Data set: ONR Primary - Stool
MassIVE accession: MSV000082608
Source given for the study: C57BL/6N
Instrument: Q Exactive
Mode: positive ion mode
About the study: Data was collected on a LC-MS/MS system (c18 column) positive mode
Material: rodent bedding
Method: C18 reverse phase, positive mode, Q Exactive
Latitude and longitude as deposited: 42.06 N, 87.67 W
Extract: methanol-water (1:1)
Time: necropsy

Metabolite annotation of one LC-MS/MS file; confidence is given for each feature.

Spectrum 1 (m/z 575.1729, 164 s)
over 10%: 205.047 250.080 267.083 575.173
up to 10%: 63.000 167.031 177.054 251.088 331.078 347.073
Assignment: C26H32NaO13+; most likely C26H32O13 as [M+Na]+. No structure assigned. Confidence 0.98.
Peak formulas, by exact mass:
- m/z 167.031 C6H8NaO4+
- m/z 205.047 C9H10NaO4+
- m/z 251.088 C11H16NaO5+
- m/z 267.083 C11H16NaO6+
- m/z 331.078 C15H16NaO7+
- m/z 347.073 C15H16NaO8+
- m/z 575.173 precursor

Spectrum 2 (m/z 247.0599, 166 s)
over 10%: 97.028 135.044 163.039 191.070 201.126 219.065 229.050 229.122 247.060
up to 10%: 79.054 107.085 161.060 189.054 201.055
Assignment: Ion formula C13H11O5+; adduct and structure open. Confidence 0.99.
Peak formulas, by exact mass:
- m/z 79.054 C6H7+
- m/z 97.028 C5H5O2+
- m/z 135.044 C8H7O2+
- m/z 161.060 C10H9O2+
- m/z 163.039 C9H7O3+
- m/z 189.054 C11H9O3+
- m/z 191.070 C11H11O3+
- m/z 201.055 C12H9O3+
- m/z 219.065 C12H11O4+
- m/z 229.050 C13H9O4+
- m/z 247.060 precursor

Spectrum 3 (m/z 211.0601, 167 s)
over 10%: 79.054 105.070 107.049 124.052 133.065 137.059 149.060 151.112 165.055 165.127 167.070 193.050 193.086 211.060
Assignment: Ion formula C10H11O5+; adduct and structure open. Confidence 0.99.
Peak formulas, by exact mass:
- m/z 79.054 C6H7+
- m/z 105.070 C8H9+
- m/z 107.049 C7H7O+
- m/z 124.052 C7H8O2+•
- m/z 133.065 C9H9O+
- m/z 137.059 C8H9O2+
- m/z 149.060 C9H9O2+
- m/z 165.055 C9H9O3+
- m/z 167.070 C9H11O3+
- m/z 193.050 C10H9O4+
- m/z 211.060 precursor

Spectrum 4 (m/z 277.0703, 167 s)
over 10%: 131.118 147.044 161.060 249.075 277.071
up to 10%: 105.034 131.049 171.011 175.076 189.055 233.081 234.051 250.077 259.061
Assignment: Ion formula C14H13O6+; adduct and structure open. Confidence 0.99.
Peak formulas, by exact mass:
- m/z 105.034 C7H5O+
- m/z 131.049 C9H7O+
- m/z 147.044 C9H7O2+
- m/z 161.060 C10H9O2+
- m/z 175.076 C11H11O2+
- m/z 189.055 C11H9O3+
- m/z 233.081 C13H13O4+
- m/z 249.075 C13H13O5+
- m/z 259.061 C14H11O5+
- m/z 277.071 precursor

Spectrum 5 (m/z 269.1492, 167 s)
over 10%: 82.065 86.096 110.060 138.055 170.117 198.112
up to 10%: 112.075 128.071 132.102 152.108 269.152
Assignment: C13H21N2O4+; most likely C13H20N2O4 as [M+H]+. No structure assigned. Confidence 0.92.
Peak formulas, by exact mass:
- m/z 82.065 C5H8N+
- m/z 86.096 C5H12N+
- m/z 110.060 C6H8NO+
- m/z 112.075 C6H10NO+
- m/z 132.102 C6H14NO2+
- m/z 138.055 C7H8NO2+
- m/z 152.108 C9H14NO+
- m/z 170.117 C9H16NO2+
- m/z 198.112 C10H16NO3+
- m/z 269.152 precursor

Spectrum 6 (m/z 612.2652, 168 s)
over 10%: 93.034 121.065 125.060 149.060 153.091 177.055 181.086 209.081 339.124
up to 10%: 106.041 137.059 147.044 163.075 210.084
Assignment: C29H42NO13+; most likely C29H38O13 as [M+NH4]+. No structure assigned. Confidence 0.99.
Peak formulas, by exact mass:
- m/z 93.034 C6H5O+
- m/z 121.065 C8H9O+
- m/z 125.060 C7H9O2+
- m/z 137.059 C8H9O2+
- m/z 147.044 C9H7O2+
- m/z 149.060 C9H9O2+
- m/z 153.091 C9H13O2+
- m/z 163.075 C10H11O2+
- m/z 177.055 C10H9O3+
- m/z 181.086 C10H13O3+
- m/z 209.081 C11H13O4+

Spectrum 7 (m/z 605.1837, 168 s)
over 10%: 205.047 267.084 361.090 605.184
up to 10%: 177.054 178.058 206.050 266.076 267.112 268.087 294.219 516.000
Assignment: C27H34NaO14+; most likely C27H34O14 as [M+Na]+. No structure assigned. Confidence 0.99.
Peak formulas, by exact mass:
- m/z 177.054 C10H9O3+
- m/z 205.047 C9H10NaO4+
- m/z 267.084 C11H16NaO6+
- m/z 361.090 C16H18NaO8+
- m/z 605.184 precursor

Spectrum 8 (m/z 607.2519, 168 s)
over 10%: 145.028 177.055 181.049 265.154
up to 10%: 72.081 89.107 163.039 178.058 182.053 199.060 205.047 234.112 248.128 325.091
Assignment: Ion formula C29H39N2O12+; adduct and structure open. Confidence 0.90.
Peak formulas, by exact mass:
- m/z 145.028 C9H5O2+
- m/z 177.055 C10H9O3+
- m/z 181.049 C9H9O4+
- m/z 199.060 C9H11O5+
- m/z 234.112 C13H16NO3+
- m/z 248.128 C14H18NO3+
- m/z 265.154 C14H21N2O3+

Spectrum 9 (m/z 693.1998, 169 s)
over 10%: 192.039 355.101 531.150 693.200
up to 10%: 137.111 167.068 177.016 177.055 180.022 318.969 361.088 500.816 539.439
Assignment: C30H38NaO17+; most likely C30H38O17 as [M+Na]+. No structure assigned. Class: Organooxygen compounds. Confidence 0.97.
Candidates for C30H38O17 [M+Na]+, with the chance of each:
- COc1cc(C=CC(=O)OCC2OC(Oc3cc(OC)c(OC4OC(CO)C(O)C(O)C4O)c(OC)c3)C(O)C(O)C2O)ccc1O (in silico) 0.13
- other 0.87
Peak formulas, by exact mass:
- m/z 177.016 C7H6NaO4+
- m/z 177.055 C10H9O3+
- m/z 192.039 C8H9NaO4+•
- m/z 355.101 C14H20NaO9+
- m/z 361.088 C16H18NaO8+
- m/z 531.150 C26H27O12+
- m/z 693.200 precursor

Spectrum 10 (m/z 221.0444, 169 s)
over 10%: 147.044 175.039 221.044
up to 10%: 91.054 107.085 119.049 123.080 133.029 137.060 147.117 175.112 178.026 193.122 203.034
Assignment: C11H9O5+; most likely C11H8O5 as [M+H]+. No structure assigned. Confidence 0.95.
Peak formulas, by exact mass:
- m/z 91.054 C7H7+
- m/z 119.049 C8H7O+
- m/z 133.029 C8H5O2+
- m/z 137.060 C8H9O2+
- m/z 147.044 C9H7O2+
- m/z 175.039 C10H7O3+
- m/z 178.026 C9H6O4+•
- m/z 203.034 C11H7O4+
- m/z 221.044 precursor

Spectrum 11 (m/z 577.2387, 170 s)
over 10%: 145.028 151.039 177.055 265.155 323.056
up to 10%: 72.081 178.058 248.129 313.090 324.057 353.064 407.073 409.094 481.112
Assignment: C28H37N2O11+; most likely C28H36N2O11 as [M+H]+. No structure assigned. Confidence 0.96.
Peak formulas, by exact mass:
- m/z 145.028 C9H5O2+
- m/z 151.039 C8H7O3+
- m/z 177.055 C10H9O3+
- m/z 248.129 C14H18NO3+
- m/z 265.155 C14H21N2O3+
- m/z 407.073 C17H15N2O10+

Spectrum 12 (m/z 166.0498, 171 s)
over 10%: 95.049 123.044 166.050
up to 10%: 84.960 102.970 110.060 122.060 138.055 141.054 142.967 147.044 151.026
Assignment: Formula C8H7NO3, ion [M+H]+. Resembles Coixol (COc1ccc2[nH]c(=O)oc2c1) but not peak for peak; possibly an isomer. (Benzoxazoles).
Peak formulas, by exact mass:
- m/z 95.049 C6H7O+
- m/z 110.060 C6H8NO+
- m/z 122.060 C7H8NO+
- m/z 123.044 C7H7O2+
- m/z 138.055 C7H8NO2+
- m/z 151.026 C7H5NO3+•
- m/z 166.050 precursor

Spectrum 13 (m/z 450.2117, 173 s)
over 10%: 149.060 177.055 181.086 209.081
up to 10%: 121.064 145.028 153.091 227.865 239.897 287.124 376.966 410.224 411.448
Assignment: C23H32NO8+; most likely C23H28O8 as [M+NH4]+. No structure assigned. Confidence 0.95.
Peak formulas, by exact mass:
- m/z 121.064 C8H9O+
- m/z 145.028 C9H5O2+
- m/z 149.060 C9H9O2+
- m/z 153.091 C9H13O2+
- m/z 177.055 C10H9O3+
- m/z 181.086 C10H13O3+
- m/z 209.081 C11H13O4+

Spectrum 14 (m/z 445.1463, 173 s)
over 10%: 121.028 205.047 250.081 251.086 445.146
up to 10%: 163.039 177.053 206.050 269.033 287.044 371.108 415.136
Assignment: C21H26NaO9+; most likely C21H26O9 as [M+Na]+. No structure assigned. Confidence 0.95.
Peak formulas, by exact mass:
- m/z 121.028 C7H5O2+
- m/z 163.039 C9H7O3+
- m/z 205.047 C9H10NaO4+
- m/z 250.081 C11H15NaO5+•
- m/z 415.136 C20H24NaO8+
- m/z 445.146 precursor

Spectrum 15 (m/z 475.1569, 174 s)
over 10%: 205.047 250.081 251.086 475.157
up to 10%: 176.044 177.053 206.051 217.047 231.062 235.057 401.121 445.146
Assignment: C22H28NaO10+; most likely C22H28O10 as [M+Na]+. No structure assigned. Confidence 0.93.
Peak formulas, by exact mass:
- m/z 205.047 C9H10NaO4+
- m/z 250.081 C11H15NaO5+•
- m/z 475.157 precursor

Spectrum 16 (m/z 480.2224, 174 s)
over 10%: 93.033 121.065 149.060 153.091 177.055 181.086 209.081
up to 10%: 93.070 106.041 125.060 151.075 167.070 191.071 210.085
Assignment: C24H34NO9+; most likely C24H30O9 as [M+NH4]+. No structure assigned. Confidence 0.97.
Peak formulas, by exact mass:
- m/z 93.033 C6H5O+
- m/z 121.065 C8H9O+
- m/z 125.060 C7H9O2+
- m/z 149.060 C9H9O2+
- m/z 153.091 C9H13O2+
- m/z 177.055 C10H9O3+
- m/z 181.086 C10H13O3+
- m/z 209.081 C11H13O4+

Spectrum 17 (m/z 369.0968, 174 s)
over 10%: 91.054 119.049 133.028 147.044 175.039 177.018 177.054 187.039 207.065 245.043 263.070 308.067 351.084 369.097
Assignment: Tentative composition C20H17O7+. Confidence 0.69.
Peak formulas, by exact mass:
- m/z 91.054 C7H7+
- m/z 119.049 C8H7O+
- m/z 133.028 C8H5O2+
- m/z 147.044 C9H7O2+
- m/z 175.039 C10H7O3+
- m/z 177.018 C9H5O4+
- m/z 177.054 C10H9O3+
- m/z 187.039 C11H7O3+
- m/z 207.065 C11H11O4+
- m/z 263.070 C17H11O3+
- m/z 308.067 C18H12O5+•
- m/z 369.097 precursor

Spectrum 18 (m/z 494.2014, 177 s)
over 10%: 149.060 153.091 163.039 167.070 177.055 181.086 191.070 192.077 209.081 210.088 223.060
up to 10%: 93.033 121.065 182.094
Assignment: C24H32NO10+; most likely C24H28O10 as [M+NH4]+. No structure assigned. Confidence 0.98.
Candidates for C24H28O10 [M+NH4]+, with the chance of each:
- COc1cc(C(=O)C(COC(C)=O)Oc2c(OC)cc(C)cc2OC)cc(OC)c1OC(C)=O 0.08
- COc1cc(C(OC(C)=O)C(C)Oc2c(OC)cc(C=CC(=O)O)cc2OC)cc(OC)c1O (in silico) 0.04
- other 0.88
Peak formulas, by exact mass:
- m/z 93.033 C6H5O+
- m/z 121.065 C8H9O+
- m/z 149.060 C9H9O2+
- m/z 153.091 C9H13O2+
- m/z 163.039 C9H7O3+
- m/z 167.070 C9H11O3+
- m/z 177.055 C10H9O3+
- m/z 181.086 C10H13O3+
- m/z 191.070 C11H11O3+
- m/z 192.077 C11H12O3+•
- m/z 209.081 C11H13O4+
- m/z 210.088 C11H14O4+•
- m/z 223.060 C11H11O5+

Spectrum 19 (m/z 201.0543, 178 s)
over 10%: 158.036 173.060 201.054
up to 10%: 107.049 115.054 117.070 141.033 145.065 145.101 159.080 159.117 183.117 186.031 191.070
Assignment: Ion formula C12H9O3+; adduct and structure open. Confidence 1.00.
Peak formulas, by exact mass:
- m/z 115.054 C9H7+
- m/z 117.070 C9H9+
- m/z 145.065 C10H9O+
- m/z 158.036 C10H6O2+•
- m/z 173.060 C11H9O2+
- m/z 186.031 C11H6O3+•
- m/z 201.054 precursor

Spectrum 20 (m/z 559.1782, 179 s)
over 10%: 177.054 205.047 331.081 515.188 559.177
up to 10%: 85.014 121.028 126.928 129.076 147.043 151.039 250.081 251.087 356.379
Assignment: C26H32NaO12+; most likely C26H32O12 as [M+Na]+. No structure assigned. Confidence 0.93.
Peak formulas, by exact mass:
- m/z 121.028 C7H5O2+
- m/z 147.043 C9H7O2+
- m/z 151.039 C8H7O3+
- m/z 177.054 C10H9O3+
- m/z 205.047 C9H10NaO4+
- m/z 250.081 C11H15NaO5+•
- m/z 331.081 C17H15O7+
- m/z 515.188 C25H32NaO10+
- m/z 559.177 precursor

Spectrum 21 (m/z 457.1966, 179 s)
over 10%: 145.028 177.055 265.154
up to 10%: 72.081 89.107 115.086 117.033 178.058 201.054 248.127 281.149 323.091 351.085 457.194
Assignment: C24H29N2O7+; most likely C24H28N2O7 as [M+H]+. No structure assigned. Class: Cinnamic acids and derivatives. Confidence 0.98.
Peak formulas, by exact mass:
- m/z 72.081 C4H10N+
- m/z 89.107 C4H13N2+
- m/z 145.028 C9H5O2+
- m/z 177.055 C10H9O3+
- m/z 265.154 C14H21N2O3+
- m/z 281.149 C14H21N2O4+
- m/z 457.194 precursor

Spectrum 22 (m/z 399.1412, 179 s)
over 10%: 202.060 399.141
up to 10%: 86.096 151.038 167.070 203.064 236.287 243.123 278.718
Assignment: C20H24NaO7+; most likely C20H24O7 as [M+Na]+. No structure assigned. Confidence 0.99.
Candidates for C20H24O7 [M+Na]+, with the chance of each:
- COc1cc(C(O)C(CO)Oc2ccc(C=CCO)cc2OC)ccc1O 0.20
- other 0.80
Peak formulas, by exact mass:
- m/z 202.060 C10H11NaO3+•
- m/z 399.141 precursor

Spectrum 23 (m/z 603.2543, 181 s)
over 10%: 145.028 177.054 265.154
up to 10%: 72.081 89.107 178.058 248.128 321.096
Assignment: Ion formula C30H39N2O11+; adduct and structure open. Confidence 0.99.
Peak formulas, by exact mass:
- m/z 145.028 C9H5O2+
- m/z 177.054 C10H9O3+
- m/z 248.128 C14H18NO3+
- m/z 265.154 C14H21N2O3+

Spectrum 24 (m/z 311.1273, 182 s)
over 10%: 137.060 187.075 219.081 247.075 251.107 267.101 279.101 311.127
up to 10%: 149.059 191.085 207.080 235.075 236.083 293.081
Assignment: Ion formula C19H19O4+; adduct and structure open. Confidence 1.00.
Peak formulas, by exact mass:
- m/z 137.060 C8H9O2+
- m/z 149.059 C9H9O2+
- m/z 187.075 C12H11O2+
- m/z 191.085 C15H11+
- m/z 207.080 C15H11O+
- m/z 219.081 C16H11O+
- m/z 235.075 C16H11O2+
- m/z 247.075 C17H11O2+
- m/z 251.107 C17H15O2+
- m/z 267.101 C17H15O3+
- m/z 279.101 C18H15O3+
- m/z 311.127 precursor

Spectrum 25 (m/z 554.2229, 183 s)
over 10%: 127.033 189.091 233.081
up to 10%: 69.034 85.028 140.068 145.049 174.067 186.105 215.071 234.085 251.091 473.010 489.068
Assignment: C26H36NO12+; most likely C26H32O12 as [M+NH4]+. No structure assigned. Class: Lignan glycosides. Confidence 0.96.
Peak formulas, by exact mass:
- m/z 189.091 C12H13O2+
- m/z 215.071 C13H11O3+
- m/z 233.081 C13H13O4+
- m/z 251.091 C13H15O5+

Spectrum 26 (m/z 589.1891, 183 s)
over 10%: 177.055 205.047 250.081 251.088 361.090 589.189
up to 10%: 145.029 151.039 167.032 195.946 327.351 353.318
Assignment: C27H34NaO13+; most likely C27H34O13 as [M+Na]+. No structure assigned. Confidence 0.98.
Candidates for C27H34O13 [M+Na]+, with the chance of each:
- COc1cc(C=CC(=O)OCC2OC(Oc3c(OC)cc(CC(O)CO)cc3OC)C(O)C(O)C2O)ccc1O (in silico) 0.14
- other 0.86
Peak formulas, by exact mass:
- m/z 145.029 C9H5O2+
- m/z 151.039 C8H7O3+
- m/z 167.032 C6H8NaO4+
- m/z 177.055 C10H9O3+
- m/z 205.047 C9H10NaO4+
- m/z 250.081 C11H15NaO5+•
- m/z 251.088 C11H16NaO5+
- m/z 361.090 C16H18NaO8+
- m/z 589.189 precursor

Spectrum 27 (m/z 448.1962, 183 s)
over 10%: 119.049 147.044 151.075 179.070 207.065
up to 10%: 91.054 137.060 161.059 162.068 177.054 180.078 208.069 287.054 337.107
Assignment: Ion formula C23H30NO8+; adduct and structure open. Confidence 0.95.
Peak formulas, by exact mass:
- m/z 91.054 C7H7+
- m/z 119.049 C8H7O+
- m/z 137.060 C8H9O2+
- m/z 147.044 C9H7O2+
- m/z 151.075 C9H11O2+
- m/z 179.070 C10H11O3+
- m/z 207.065 C11H11O4+

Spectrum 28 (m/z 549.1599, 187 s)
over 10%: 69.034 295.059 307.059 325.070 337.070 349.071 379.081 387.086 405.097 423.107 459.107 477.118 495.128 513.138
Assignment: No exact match. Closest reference: Isoviolanthin, CC1OC(c2c(O)c(C3OC(CO)C(O)C(O)C3O)c3oc(-c4ccc(O)cc4)cc(=O)c3c2O)C(O)C(O)C1O ([M+H]+ 579.1708), shifted by -30.0106 (-CH2O). So [M+H]+ of C26H28O13. The link is tentative.
Peak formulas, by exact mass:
- m/z 69.034 C4H5O+
- m/z 295.059 C17H11O5+
- m/z 307.059 C18H11O5+
- m/z 325.070 C18H13O6+
- m/z 337.070 C19H13O6+
- m/z 387.086 C23H15O6+
- m/z 405.097 C23H17O7+
- m/z 423.107 C23H19O8+
- m/z 459.107 C26H19O8+
- m/z 477.118 C26H21O9+
- m/z 495.128 C26H23O10+
- m/z 513.138 C26H25O11+

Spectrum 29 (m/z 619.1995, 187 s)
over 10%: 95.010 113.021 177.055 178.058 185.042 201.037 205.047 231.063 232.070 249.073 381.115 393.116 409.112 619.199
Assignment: C28H36NaO14+; most likely C28H36O14 as [M+Na]+. No structure assigned. Confidence 0.95.
Peak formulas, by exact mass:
- m/z 95.010 C3H4NaO2+
- m/z 113.021 C3H6NaO3+
- m/z 177.055 C10H9O3+
- m/z 185.042 C6H10NaO5+
- m/z 201.037 C6H10NaO6+
- m/z 205.047 C9H10NaO4+
- m/z 231.063 C11H12NaO4+
- m/z 232.070 C11H13NaO4+•
- m/z 249.073 C11H14NaO5+
- m/z 381.115 C16H22NaO9+
- m/z 393.116 C17H22NaO9+
- m/z 619.199 precursor

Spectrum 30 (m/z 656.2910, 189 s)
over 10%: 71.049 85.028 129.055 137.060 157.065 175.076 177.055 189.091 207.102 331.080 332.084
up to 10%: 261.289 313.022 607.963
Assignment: C31H46NO14+; most likely C31H42O14 as [M+NH4]+. No structure assigned. Confidence 0.97.
Peak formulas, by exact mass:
- m/z 71.049 C4H7O+
- m/z 85.028 C4H5O2+
- m/z 129.055 C6H9O3+
- m/z 137.060 C8H9O2+
- m/z 157.065 C11H9O+
- m/z 175.076 C11H11O2+
- m/z 177.055 C10H9O3+
- m/z 189.091 C12H13O2+
- m/z 207.102 C12H15O3+
- m/z 331.080 C17H15O7+
